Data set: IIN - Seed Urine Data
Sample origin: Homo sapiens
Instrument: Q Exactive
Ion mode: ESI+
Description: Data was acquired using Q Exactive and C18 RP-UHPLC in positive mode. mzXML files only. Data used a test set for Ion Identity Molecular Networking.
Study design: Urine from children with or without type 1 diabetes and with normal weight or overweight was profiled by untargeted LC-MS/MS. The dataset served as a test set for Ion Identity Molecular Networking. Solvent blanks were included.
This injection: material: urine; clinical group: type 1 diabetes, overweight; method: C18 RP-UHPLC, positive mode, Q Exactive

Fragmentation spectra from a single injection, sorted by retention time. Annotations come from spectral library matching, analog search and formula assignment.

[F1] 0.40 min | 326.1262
High: 147.047 [C6H11O2S+ loss of C6H13NO5] 308.115 [C12H22NO6S+ loss of H2O]. Mid: 61.011 [C2H5S+] 87.044 [C4H7O2+] 119.016 [C4H7O2S+] 242.084 [C11H16NO3S+ loss of CH8O4] 290.105 [C12H20NO5S+ loss of 2 H2O] 326.126 [precursor]. Low: 101.005 105.037 148.051 164.074 272.094 309.119.
Call: C12H24NO7S+; most likely C12H23NO7S as [M+H]+. No structure assigned.

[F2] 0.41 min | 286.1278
High: 85.028 [C4H5O2+] 125.023 [C6H5O3+ loss of C7H15NO3] 209.044 [C10H9O5+ loss of C3H11NO] 227.055 [C10H11O6+ loss of C3H9N] 286.128 [precursor]. Mid: 60.081 [C3H10N+] 144.102 [C7H14NO2+ loss of C6H6O4] 153.041. Low: 57.034 70.065 86.032 97.028 100.076 116.070 126.027 143.034 169.133 210.047 228.058.
Call: Composition C13H20NO6+; not identified further.

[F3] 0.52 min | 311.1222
High: 84.044 [C4H6NO+] 136.076 [C8H10NO+ loss of C6H9NO5] 165.055 [C9H9O3+ loss of C5H10N2O3] 180.088 182.081 [C9H12NO3+ loss of C5H7NO3]. Mid: 119.049 [C8H7O+ loss of C6H12N2O5] 120.081 123.044 [C7H7O2+ loss of C7H12N2O4] 130.050 [C5H8NO3+ loss of C9H11NO3] 132.081 147.044 [C9H7O2+ loss of C5H12N2O4] 166.086 202.086 [C12H12NO2+ loss of C2H7NO4] 248.092 [C13H14NO4+ loss of CH5NO2] 264.122 292.118 294.096 [C14H16NO6+ loss of NH3] 311.124 [precursor]. Low: 70.065 91.054 97.028 100.076 137.046 137.079 166.058 183.084 246.113 293.120.
Call: Formula C14H18N2O6, ion [M+H]+. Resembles Glutamyltyrosine (NC(CCC(O)=NC(Cc1ccc(O)cc1)C(=O)O)C(=O)O) but not peak for peak; possibly an isomer. Belongs to Carboxylic acids and derivatives.

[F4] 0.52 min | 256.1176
High: 85.028 [C4H5O2+ loss of C8H13NO3] 256.118 [precursor]. Mid: 60.081 [C3H10N+ loss of C9H8O5] 142.086 [C7H12NO2+ loss of C5H6O3] 144.102 [C7H14NO2+ loss of C5H4O3] 197.044 [C9H9O5+ loss of C3H9N] 224.103. Low: 76.040 81.034 81.070 84.044 84.081 86.032 95.013 101.071 109.029 109.065 112.037 113.023 114.066 121.029 127.039 130.050 [C5H8NO3+ loss of C7H10O2] 135.008 172.952 197.128 210.112 214.976.
Call: Composition C12H18NO5+; not identified further.

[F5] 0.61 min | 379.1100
High: 259.068 [C11H12N2NaO4+ loss of C4H8O4] 379.111 [precursor]. Mid: 114.066 143.031 [C4H8NaO4+] 260.072. Low: 85.028 [C4H5O2+] 110.071 121.101 151.111 156.077 167.106 184.037 217.058 [C9H10N2NaO3+ loss of C6H10O5] 241.058 342.175 343.090.
Call: C15H20N2NaO8+; most likely C15H20N2O8 as [M+Na]+. No structure assigned.

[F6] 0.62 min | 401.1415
High: 225.110 [C10H18NaO4+ loss of C6H8O6]. Mid: 114.066 161.063 401.141 [precursor]. Low: 101.060 130.050 162.077 178.089 180.087 199.022 [C6H8NaO6+] 223.096 224.098 226.114 281.049 384.167.
Call: C16H26NaO10+; most likely C16H26O10 as [M+Na]+. No structure assigned.

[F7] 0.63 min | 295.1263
High: 100.076 [C5H10NO+ loss of C7H10NNaO4] 295.125 [precursor]. Mid: 61.040 84.081 [C5H10N+] 114.066 121.028 [C7H5O2+ loss of C5H15N2NaO3] 123.052 [C4H8N2NaO+ loss of C8H12O4] 123.079 [C6H12NaO+ loss of C6H8N2O4] 137.059 [C8H9O2+ loss of C4H11N2NaO3] 137.095 [C7H14NaO+ loss of C5H6N2O4] 152.032 [C5H7NNaO3+ loss of C7H13NO2] 167.068 [C7H12NaO3+ loss of C5H8N2O2] 169.058 [C5H10N2NaO3+ loss of C7H10O2] 174.980 179.118 [C10H15N2O+ loss of C2H5NaO4] 186.980 195.037 [C6H8N2NaO4+ loss of C6H12O] 207.110 [C9H16N2NaO2+ loss of C3H4O3] 250.104 [C11H17NNaO4+ loss of CH3NO] 277.115 [C12H18N2NaO4+ loss of H2O] 278.100 [C12H17NNaO5+ loss of NH3]. Low: 110.060 [C6H8NO+ loss of C6H12NNaO4] 127.038 [C6H7O3+ loss of C6H13N2NaO2] 130.050 [C5H8NO3+ loss of C7H12NNaO2] 151.048 [C5H8N2NaO2+ loss of C7H12O3] 151.076 [C9H11O2+ loss of C3H9N2NaO3] 155.070 [C8H11O3+ loss of C4H9N2NaO2] 276.143.
Call: C12H20N2NaO5+; most likely C12H20N2O5 as [M+Na]+. No structure assigned. Likely class: Carboxylic acids and derivatives.

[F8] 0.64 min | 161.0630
High: 55.055 [C4H7+ loss of C3H6O2S] 61.011 [C2H5S+ loss of C5H8O2] 72.081 83.049 [C5H7O+ loss of C2H6OS] 100.076 101.060 [C5H9O2+ loss of C2H4S] 132.969. Mid: 59.050 [C3H7O+ loss of C4H6OS] 61.040 69.034 [C4H5O+ loss of C3H8OS] 76.040 87.026 [C4H7S+ loss of C3H6O2] 97.028 [C5H5O2+ loss of C2H8S] 98.060 105.033 115.087 118.086 120.065 142.086 144.065 150.980. Low: 72.045 74.060 84.081 86.060 116.974 127.039 161.062 [precursor].
Call: Composition C7H13O2S+; not identified further. This ion alone may not settle the call.

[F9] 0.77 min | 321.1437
High: 85.028 [C4H5O2+] 146.061 [C9H8NO+ loss of C7H13NO4] 198.055 261.016 303.133 [C16H19N2O4+ loss of H2O]. Mid: 60.081 [C3H10N+] 68.050 [C4H6N+] 69.034 [C4H5O+] 84.045 [C4H6NO+] 99.044 [C5H7O2+] 114.066 130.065 [C9H8N+ loss of C7H13NO5] 144.081 [C10H10N+ loss of C6H11NO5] 145.049 [C6H9O4+ loss of C10H12N2O] 158.083 [C10H10N2+•] 159.092 [C10H11N2+ loss of C6H10O5] 161.064 170.117 [C9H16NO2+ loss of C7H5NO3] 171.092 [C11H11N2+ loss of C5H10O5] 174.055 [C10H8NO2+ loss of C6H13NO3] 216.065 [C12H10NO3+ loss of C4H11NO2] 217.053 218.010 246.076 [C13H12NO4+ loss of C3H9NO] 273.087 [C14H13N2O4+ loss of C2H8O] 285.123 [C16H17N2O3+ loss of 2 H2O] 303.098 304.137.
Call: C16H21N2O5+; most likely C16H20N2O5 as [M+H]+. No structure assigned.

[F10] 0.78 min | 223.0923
High: 61.040. Mid: 60.045 [C2H6NO+ loss of C5H9NO5] 85.028 [C4H5O2+ loss of C3H10N2O4] 97.028 [C5H5O2+ loss of C2H10N2O4] 99.044 [C5H7O2+ loss of C2H8N2O4] 144.065 [C6H10NO3+ loss of CH5NO3]. Low: 69.034 69.070 81.033 81.070 84.044 95.086 96.044 98.060 103.050 109.028 114.055 120.081 123.080 126.055 127.039 [C6H7O3+ loss of CH8N2O3] 127.050 145.049 152.034 162.076 163.002 178.099 194.092.
Call: C7H15N2O6+; most likely C7H14N2O6 as [M+H]+. No structure assigned. Likely class: Organooxygen compounds.
Structure candidates for C7H14N2O6 [M+H]+, most likely first: NC(=O)NC1OC(CO)C(O)C(O)C1O (50%); NC(=O)NC1OC(C(O)CO)C(O)C1O (in silico) (4%); none of these (46%)

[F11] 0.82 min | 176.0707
High: 130.065 [C9H8N+ loss of CH2O2]. Mid: 61.040 71.049 [C4H7O+ loss of C6H3NO] 84.081 89.964 97.065 99.080 100.076 101.006 101.079 113.059 115.075 116.071 116.997 130.086 130.123 135.007 158.060 [C10H8NO+ loss of H2O] 176.070 [precursor]. Low: 69.070 81.034 81.070 85.028 88.039 [C3H6NO2+ loss of C7H4] 103.039 118.065 [C8H8N+ loss of C2H2O2] 131.068 144.081.
Call: C10H10NO2+; most likely C10H9NO2 as [M+H]+. No structure assigned.

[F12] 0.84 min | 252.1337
High: 110.071 [C5H8N3+ loss of C7H10O3] 156.077 [C6H10N3O2+ loss of C6H8O]. Mid: 87.044 [C4H7O2+ loss of C8H11N3O] 89.060 103.039 [C4H7O3+ loss of C8H11N3] 133.086 206.129 [C11H16N3O+ loss of CH2O2] 252.135 [precursor]. Low: 59.049 61.040 69.070 [C5H9+ loss of C7H9N3O3] 83.060 95.060 111.075 120.081 121.086 [C5H13O3+ loss of C7H5N3] 131.070 147.065 151.048 152.032 157.080 164.016 169.059 211.059 211.109 234.124 234.150 236.090.
Call: C12H18N3O3+; most likely C12H17N3O3 as [M+H]+. No structure assigned. Likely class: Carboxylic acids and derivatives.
Structure candidates for C12H17N3O3 [M+H]+, most likely first: CCCC=CC(=O)NC(Cc1cnc[nH]1)C(=O)O (in silico) (17%); none of these (83%)

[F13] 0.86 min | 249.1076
High: 61.040 129.054 [C6H9O3+ loss of C3H8N2O3]. Mid: 111.044 [C6H7O2+ loss of C3H10N2O4] 135.044 [C8H7O2+ loss of CH10N2O4] 153.055 [C8H9O3+ loss of CH8N2O3] 171.065 [C8H11O4+ loss of CH6N2O2] 189.076 [C8H13O5+ loss of CH4N2O]. Low: 62.060 69.034 79.054 83.049 107.049 [C7H7O+ loss of C2H10N2O5] 125.060 130.049 130.058 188.070 230.103 230.138 231.068.
Call: C9H17N2O6+; most likely C9H16N2O6 as [M+H]+. No structure assigned.

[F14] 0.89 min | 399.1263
High: 211.058 [C14H11S+ loss of C6H9FN4O2]. Mid: 100.076 [C5H10NO+] 114.066 [C4H8N3O+] 169.133 188.070 [C11H10NO2+] 295.095. Low: 146.060 205.097 212.061 223.094 313.105 339.086 357.097.
Call: Formula C20H19FN4O2S ([M+H]+), rings plus double bonds: 13. No structure assigned.

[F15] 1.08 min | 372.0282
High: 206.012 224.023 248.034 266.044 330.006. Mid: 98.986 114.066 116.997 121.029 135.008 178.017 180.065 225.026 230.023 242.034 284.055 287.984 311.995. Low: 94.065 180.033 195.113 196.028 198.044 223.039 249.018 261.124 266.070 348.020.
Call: No confident match or formula.

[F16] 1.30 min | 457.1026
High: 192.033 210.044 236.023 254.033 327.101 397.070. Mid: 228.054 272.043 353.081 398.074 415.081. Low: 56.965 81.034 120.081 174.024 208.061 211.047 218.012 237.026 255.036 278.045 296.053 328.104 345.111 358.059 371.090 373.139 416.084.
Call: No annotation.

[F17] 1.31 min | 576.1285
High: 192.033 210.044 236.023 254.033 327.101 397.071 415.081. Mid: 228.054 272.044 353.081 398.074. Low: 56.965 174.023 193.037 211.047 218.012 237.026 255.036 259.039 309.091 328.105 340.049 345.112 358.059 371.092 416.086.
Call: Not annotated.

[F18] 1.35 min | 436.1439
High: 105.033 [C7H5O+] 134.060 [C8H8NO+] 150.055 [C8H8NO2+] 178.050 [C9H8NO3+] 179.034 [C9H7O4+] 182.045 [C8H8NO4+] 196.060 [C9H10NO4+] 220.061 [C11H10NO4+] 238.071 [C11H12NO5+ loss of C6H14O7]. Mid: 61.040 106.065 [C7H8N+] 149.024 [C8H5O3+] 151.039 [C8H7O3+] 151.075 [C9H11O2+] 160.039 [C9H6NO2+] 192.065 [C10H10NO3+] 194.020 207.138 [C13H19O2+] 215.024 225.112 [C12H17O4+] 254.034 257.980 259.115 273.976 280.082 340.103 [C15H18NO8+ loss of C2H8O4] 358.116 400.122 [C17H22NO10+ loss of 2 H2O].
Call: C17H26NO12+; most likely C17H25NO12 as [M+H]+. No structure assigned.
Structure candidates for C17H25NO12 [M+H]+, most likely first: CC(=O)NC1C(O)CC(O)(C(=O)O)OC1C(OC(C)=O)C(COC(C)=O)OC(C)=O (27%); CC(=O)NC1C(OC(C)=O)CC(O)(C(=O)O)OC1C(OC(C)=O)C(O)COC(C)=O (16%); CC(=O)NC1C(OC(C)=O)CC(O)(C(=O)O)OC1C(O)C(COC(C)=O)OC(C)=O (3%); none of these (54%)

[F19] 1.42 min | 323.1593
High: 144.081 [C10H10N+ loss of C6H13NO5]. Mid: 61.040 85.028 [C4H5O2+] 105.033 [C7H5O+] 118.065 [C8H8N+] 121.028 [C7H5O2+] 156.081 [C11H10N+ loss of C5H13NO5] 185.107 [C12H13N2+ loss of C4H10O5] 210.044 236.087 237.071 254.033 254.098 276.122 [C15H18NO4+ loss of CH5NO] 280.076 288.123 [C16H18NO4+ loss of H2O + NH3] 305.148 306.094 323.160 [precursor]. Low: 126.055 174.076 [C7H12NO4+ loss of C9H11NO] 192.032 195.063 227.091 236.022 255.100 258.112 263.103.
Call: C16H23N2O5+; most likely C16H22N2O5 as [M+H]+. No structure assigned.

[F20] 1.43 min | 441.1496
High: 84.044 [C4H6NO+] 129.066 [C5H9N2O2+] 130.050 [C5H8NO3+] 136.076 [C8H10NO+] 311.122 [C14H19N2O6+ loss of C5H6O4]. Mid: 91.054 [C7H7+] 105.033 [C7H5O+] 118.065 [C8H8N+] 141.018 [C6H5O4+] 147.076 [C5H11N2O3+] 247.107 [C13H15N2O3+ loss of C6H10O7] 248.091 [C13H14NO4+ loss of C6H11NO6] 254.033 265.119 [C13H17N2O4+ loss of C6H8O6] 329.135 [C14H21N2O7+ loss of C5H4O3] 381.094 [C16H17N2O9+ loss of C3H8O] 441.145 [precursor]. Low: 70.065 83.061 101.071 196.061 210.043 236.022 236.089 265.142 288.070 308.061 399.103.
Call: C19H25N2O10+; most likely C19H24N2O10 as [M+H]+. No structure assigned. Likely class: Carboxylic acids and derivatives.
Structure candidates for C19H24N2O10 [M+H]+, most likely first: NC(=O)CCC(NC(=O)Cc1ccccc1)C(=O)OC1OC(C(=O)O)C(O)C(O)C1O (in silico) (13%); none of these (87%)

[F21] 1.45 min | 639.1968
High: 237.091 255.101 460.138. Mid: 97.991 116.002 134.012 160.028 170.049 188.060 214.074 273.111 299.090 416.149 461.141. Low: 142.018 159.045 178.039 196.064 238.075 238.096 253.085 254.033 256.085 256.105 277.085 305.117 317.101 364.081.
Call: Unknown.

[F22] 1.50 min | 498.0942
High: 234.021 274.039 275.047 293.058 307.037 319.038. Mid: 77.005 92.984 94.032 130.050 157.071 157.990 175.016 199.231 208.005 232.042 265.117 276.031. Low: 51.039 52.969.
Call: Unassigned.
